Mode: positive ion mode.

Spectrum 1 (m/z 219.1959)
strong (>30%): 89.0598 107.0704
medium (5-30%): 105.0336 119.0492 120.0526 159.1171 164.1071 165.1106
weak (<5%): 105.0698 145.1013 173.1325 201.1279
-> Likely formula C12H26O3 ([M+H]+, ion C12H27O3+). RT 9.5 min.
Peak formulas, by exact mass: 107.0704 = C4H11O3+

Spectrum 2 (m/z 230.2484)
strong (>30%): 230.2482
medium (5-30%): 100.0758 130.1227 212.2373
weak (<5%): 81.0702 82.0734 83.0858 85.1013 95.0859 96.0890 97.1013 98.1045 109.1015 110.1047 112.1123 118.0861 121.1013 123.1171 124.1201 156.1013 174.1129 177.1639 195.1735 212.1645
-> The ion is C14H32NO+. RT 9.5 min.
Peak formulas, by exact mass: 230.2482 = C14H32NO+ (precursor) | 212.2373 = C14H30N+ | 130.1227 = C7H16NO+ | 112.1123 = C7H14N+ | 109.1015 = C8H13+ | 97.1013 = C7H13+ | 95.0859 = C7H11+ | 85.1013 = C6H13+ | 83.0858 = C6H11+ | 81.0702 = C6H9+

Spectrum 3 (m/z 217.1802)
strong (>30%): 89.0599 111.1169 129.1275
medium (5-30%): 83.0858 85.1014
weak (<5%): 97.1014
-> Likely formula C12H24O3 ([M+H]+, ion C12H25O3+). RT 9.5 min.
Peak formulas, by exact mass: 129.1275 = C8H17O+ | 111.1169 = C8H15+ | 97.1014 = C7H13+ | 85.1014 = C6H13+ | 83.0858 = C6H11+

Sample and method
Source given for the study: environmental samples
Mass spectrometer: Q Exactive
Preparation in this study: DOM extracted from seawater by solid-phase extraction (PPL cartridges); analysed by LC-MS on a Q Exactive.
Sample metadata: method: Q Exactive LC-MS; setting: coral reef; material: coral reef seawater dissolved organic matter; extract: solid-phase extraction (PPL)
Study: DOM - Curacao Coral Reef
